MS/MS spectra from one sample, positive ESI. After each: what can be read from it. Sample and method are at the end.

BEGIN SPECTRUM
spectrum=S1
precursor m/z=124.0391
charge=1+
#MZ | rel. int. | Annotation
68.0497 | 1 | 
80.0495 | 51 | C5H6N+ (CO2 lost)
96.0442 | 7 | C5H6NO+ (CO lost)
101.0250 | 2 | 
119.0186 | 2 | 
124.0391 | 100 | C6H6NO2+ precursor
END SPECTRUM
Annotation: Composition C6H6NO2+; not identified further. Likely class: Pyridines and derivatives. (p = 1.00). RT 0.4 min.

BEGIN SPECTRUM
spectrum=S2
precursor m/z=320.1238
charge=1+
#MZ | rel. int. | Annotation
174.0658 | 4 | C9H8N3O+ (C6H10O4 lost)
199.0736 | 7 | 
200.0814 | 5 | C11H10N3O+ (C4H8O4 lost)
271.0944 | 3 | 
272.1025 | 11 | C14H14N3O3+ (CH4O2 lost)
284.1026 | 3 | 
302.1131 | 100 | C15H16N3O4+ (H2O lost)
320.1234 | 81 | C15H18N3O5+ precursor
END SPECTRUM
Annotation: C15H18N3O5+; most likely C15H17N3O5 as [M+H]+. No structure assigned. (p = 0.79). RT 0.6 min.

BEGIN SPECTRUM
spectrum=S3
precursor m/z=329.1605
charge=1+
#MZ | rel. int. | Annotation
70.0653 | 9 | C4H8N+
72.0809 | 3 | C4H10N+
84.0807 | 3 | C5H10N+
86.0965 | 4 | C5H12N+
115.0863 | 2 | C5H11N2O+
116.0704 | 6 | C5H10NO2+
127.0322 | 2 | 
129.1023 | 2 | C6H13N2O+
140.0818 | 2 | C6H10N3O+ (C11H11NO2 lost)
175.1190 | 3 | C6H15N4O2+ (C11H6O lost)
197.1030 | 10 | C8H13N4O2+ (C9H8O lost)
214.1301 | 2 | 
226.1208 | 2 | 
227.1292 | 3 | C13H15N4+ (C4H6O3 lost)
232.1402 | 6 | 
311.1500 | 35 | C17H19N4O2+ (H2O lost)
320.1295 | 6 | 
329.1604 | 100 | C17H21N4O3+ precursor
END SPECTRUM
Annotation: Best ion formula, uncertain: C17H21N4O3+. (p = 0.55). RT 0.5 min.

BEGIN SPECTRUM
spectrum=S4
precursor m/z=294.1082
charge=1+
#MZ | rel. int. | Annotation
72.0807 | 2 | 
84.0808 | 5 | C5H10N+
86.0962 | 3 | 
120.0804 | 3 | 
129.1017 | 3 | 
149.0708 | 7 | C8H9N2O+ (C5H7NO4 lost)
162.0664 | 4 | 
188.0808 | 4 | 
212.0817 | 3 | 
230.0930 | 3 | 
248.1026 | 38 | C12H14N3O3+ (CH2O2 lost)
266.1131 | 100 | C12H16N3O4+ (CO lost)
276.0964 | 3 | 
294.1081 | 68 | C13H16N3O5+ precursor
END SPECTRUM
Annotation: Composition C13H16N3O5+; not identified further. (p = 1.00). RT 0.6 min.

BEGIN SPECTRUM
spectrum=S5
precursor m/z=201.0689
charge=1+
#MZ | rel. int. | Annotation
75.0265 | 1 | 
84.0807 | 1 | 
114.0371 | 1 | C5H8NS+ (C3H5NO2 lost)
123.0913 | 1 | C7H11N2+ (CH2O2S lost)
127.0323 | 1 | C5H7N2S+ (C3H6O2 lost)
141.0474 | 1 | C6H9N2S+ (C2H4O2 lost)
142.0560 | 5 | 
155.0636 | 1 | C7H11N2S+ (CH2O2 lost)
156.9967 | 1 | 
168.0349 | 12 | C7H8N2OS+•
183.0760 | 1 | 
186.0454 | 15 | C7H10N2O2S+•
190.9885 | 2 | 
201.0689 | 100 | C8H13N2O2S+ precursor
END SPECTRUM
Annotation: C8H13N2O2S+; most likely C8H12N2O2S as [M+H]+. No structure assigned. (p = 0.90). RT 0.3 min.

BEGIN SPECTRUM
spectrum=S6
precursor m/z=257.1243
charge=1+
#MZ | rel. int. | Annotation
55.0182 | 3 | 
58.0655 | 3 | 
84.0444 | 100 | C4H6NO+ (C6H11N3O3 lost)
84.0807 | 3 | 
110.0712 | 3 | 
129.0656 | 29 | C5H9N2O2+ (C5H8N2O2 lost)
167.0812 | 8 | C8H11N2O2+ (C2H6N2O2 lost)
181.0609 | 2 | 
195.0761 | 24 | C9H11N2O3+ (CH6N2O lost)
212.1030 | 7 | C9H14N3O3+ (CH3NO lost)
223.0711 | 85 | 
239.1003 | 3 | 
240.0977 | 37 | C10H14N3O4+ (NH3 lost)
END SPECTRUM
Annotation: Composition C10H17N4O4+; not identified further. Likely class: Carboxylic acids and derivatives. (p = 0.98). RT 0.4 min.
Candidates, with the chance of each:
- 0.16 2-[(5-oxopyrrolidine-2-carbonyl)amino]pentanediamide, NC(=O)CCC(NC(=O)C1CCC(=O)N1)C(N)=O as [M+H]+
- 0.10 N-(2,6-dioxopiperidin-3-yl)-5-oxopyrrolidine-2-carboxamide, O=C1CCC(NC(=O)C2CCC(=O)N2)C(=O)N1 as [M+NH4]+
- 0.07 NC(=O)CCC1NC(=O)C(CCC(N)=O)NC1=O as [M+H]+ (in silico)
- 0.05 NC(=O)CCC1NC(=O)C2CCC(=O)N2C1=O as [M+NH4]+
- 0.04 NC(=O)CCC(N)C(=O)NC(=O)C1CCC(=O)N1 as [M+H]+ (in silico)
- 0.58 not listed

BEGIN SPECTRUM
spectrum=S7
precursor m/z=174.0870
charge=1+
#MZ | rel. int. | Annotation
57.0451 | 60 | C2H5N2+ (C4H7NO3 lost)
60.0560 | 6 | 
60.0811 | 9 | C3H10N+ (C3H2N2O3 lost)
69.0701 | 8 | C5H9+ (CH3N3O3 lost)
70.0653 | 50 | C4H8N+ (C2H4N2O3 lost)
71.0494 | 12 | C4H7O+ (C2H5N3O2 lost)
71.0605 | 72 | C3H7N2+ (C3H5NO3 lost)
80.0495 | 17 | C5H6N+ (CH6N2O3 lost)
86.0600 | 14 | C4H8NO+ (C2H4N2O2 lost)
87.0440 | 95 | C4H7O2+ (C2H5N3O lost)
88.0868 | 10 | C3H10N3+ (C3H2O3 lost)
95.0602 | 51 | C5H7N2+ (CH5NO3 lost)
104.0704 | 54 | C4H10NO2+ (C2H2N2O lost)
114.0548 | 100 | C5H8NO2+ (CH4N2O lost)
125.0707 | 14 | 
128.0705 | 6 | 
143.0813 | 24 | 
174.0878 | 14 | C6H12N3O3+ precursor
END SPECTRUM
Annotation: C6H12N3O3+; most likely C6H11N3O3 as [M+H]+. No structure assigned. (p = 0.80). RT 0.4 min.
Candidates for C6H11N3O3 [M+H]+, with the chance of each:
- 0.41 2-oxoarginine, N=C(N)NCCCC(=O)C(=O)O
- 0.05 5-(hydrazinylmethylideneamino)-2-oxopentanoic acid, NN=CNCCCC(=O)C(=O)O
- 0.54 not listed

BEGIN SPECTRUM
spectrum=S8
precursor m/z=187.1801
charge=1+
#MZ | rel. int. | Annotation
58.0655 | 3 | C3H8N+ (C7H15NO lost)
59.0732 | 1 | 
60.0447 | 2 | C2H6NO+ (C8H17N lost)
60.0811 | 4 | C3H10N+ (C7H13NO lost)
69.0701 | 2 | C5H9+ (C5H14N2O lost)
70.0653 | 3 | C4H8N+ (C6H15NO lost)
72.0445 | 7 | C3H6NO+ (C7H17N lost)
72.0810 | 1 | 
84.0444 | 1 | 
84.0807 | 1 | 
86.0964 | 18 | C5H12N+ (C5H11NO lost)
116.0704 | 12 | 
128.1068 | 39 | C7H14NO+ (C3H9N lost)
141.0480 | 1 | 
187.1801 | 100 | C10H23N2O+ precursor
END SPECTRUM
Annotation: Composition C10H23N2O+; not identified further. (p = 1.00). RT 0.4 min.
Candidates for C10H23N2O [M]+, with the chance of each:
- 0.45 5-acetamidopentyl(trimethyl)azanium, CC(=O)NCCCCC[N+](C)(C)C
- 0.55 not listed

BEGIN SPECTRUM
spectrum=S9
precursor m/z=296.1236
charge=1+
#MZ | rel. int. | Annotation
146.0710 | 13 | C8H8N3+ (C5H10O5 lost)
175.0738 | 5 | 
176.0813 | 3 | 
220.1073 | 2 | 
232.1080 | 3 | 
248.1025 | 6 | C12H14N3O3+ (CH4O2 lost)
250.1183 | 13 | C12H16N3O3+ (CH2O2 lost)
260.1022 | 2 | 
264.0975 | 4 | C12H14N3O4+ (CH4O lost)
278.1132 | 98 | C13H16N3O4+ (H2O lost)
296.1237 | 100 | C13H18N3O5+ precursor
END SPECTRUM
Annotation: C13H18N3O5+; most likely C13H17N3O5 as [M+H]+. No structure assigned. (p = 0.84). RT 0.4 min.

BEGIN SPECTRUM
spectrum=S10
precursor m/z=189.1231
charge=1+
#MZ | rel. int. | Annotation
70.0654 | 3 | C4H8N+ (C4H9NO3 lost)
75.0553 | 3 | 
86.0964 | 100 | C5H12N+ (C3H5NO3 lost)
130.0860 | 2 | C6H12NO2+ (C2H5NO lost)
132.1017 | 52 | C6H14NO2+ (C2H3NO lost)
143.1177 | 38 | C7H15N2O+ (CH2O2 lost)
189.1226 | 2 | C8H17N2O3+ precursor
END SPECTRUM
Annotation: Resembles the [M+H]+ spectrum of Gly-Val (CC(C)C(NC(=O)CN)C(=O)O, m/z 175.1077); the precursor differs by +CH2. Likely C8H16N2O3, observed as [M+H]+. Reads as one more CH2 (methylated form or homolog). RT 0.6 min.

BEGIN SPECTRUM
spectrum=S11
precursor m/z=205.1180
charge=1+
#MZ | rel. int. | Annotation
60.0448 | 16 | C2H6NO+ (C6H11NO3 lost)
68.0498 | 3 | C4H6N+ (C4H11NO4 lost)
76.0394 | 5 | C2H6NO2+ (C6H11NO2 lost)
80.0495 | 11 | C5H6N+ (C3H11NO4 lost)
82.0652 | 4 | C5H8N+ (C3H9NO4 lost)
84.0444 | 10 | C4H6NO+ (C4H11NO3 lost)
98.0599 | 3 | C5H8NO+ (C3H9NO3 lost)
110.0599 | 16 | C6H8NO+ (C2H9NO3 lost)
128.0704 | 13 | C6H10NO2+ (C2H7NO2 lost)
130.0497 | 8 | C5H8NO3+ (C3H9NO lost)
142.0497 | 6 | C6H8NO3+ (C2H9NO lost)
146.0808 | 26 | C6H12NO3+ (C2H5NO lost)
163.1075 | 5 | C6H15N2O3+ (C2H2O lost)
177.0253 | 5 | 
187.1074 | 6 | C8H15N2O3+ (H2O lost)
188.0915 | 51 | C8H14NO4+ (NH3 lost)
195.0360 | 24 | 
205.1180 | 100 | C8H17N2O4+ precursor
END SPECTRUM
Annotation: C8H17N2O4+; most likely C8H16N2O4 as [M+H]+. No structure assigned. (p = 0.97). RT 0.4 min.
Candidates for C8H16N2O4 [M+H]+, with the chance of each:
- 0.09 N-[6-(aminomethyl)-4,5-dihydroxyoxan-3-yl]acetamide, CC(=O)NC1COC(CN)C(O)C1O
- 0.08 CC(=O)NC1CNC(CO)C(O)C1O
- 0.83 not listed

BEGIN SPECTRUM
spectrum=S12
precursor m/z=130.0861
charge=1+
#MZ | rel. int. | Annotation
55.0183 | 13 | 
55.0547 | 12 | 
56.0499 | 4 | C3H6N+ (C3H6O2 lost)
69.0337 | 6 | 
70.0654 | 46 | C4H8N+ (C2H4O2 lost)
71.0494 | 2 | C4H7O+ (C2H5NO lost)
72.0446 | 10 | 
84.0444 | 67 | C4H6NO+ (C2H6O lost)
84.0808 | 29 | C5H10N+ (CH2O2 lost)
85.0284 | 7 | C4H5O2+ (C2H7N lost)
85.0840 | 4 | 
97.0076 | 6 | 
98.0599 | 100 | C5H8NO+ (CH4O lost)
102.0219 | 4 | 
107.0007 | 4 | 
120.0234 | 2 | 
130.0861 | 51 | C6H12NO2+ precursor
END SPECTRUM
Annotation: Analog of Glutamic acid gamma methyl ester (COC(=O)CCC(N)C(=O)O); mass difference -31.9898, -O2. So [M+H]+ of C6H11NO2. The formula is firmer than the structure. RT 0.5 min.

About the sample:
Source given for the study: environmental samples
Mass spectrometer: Q Exactive
Method: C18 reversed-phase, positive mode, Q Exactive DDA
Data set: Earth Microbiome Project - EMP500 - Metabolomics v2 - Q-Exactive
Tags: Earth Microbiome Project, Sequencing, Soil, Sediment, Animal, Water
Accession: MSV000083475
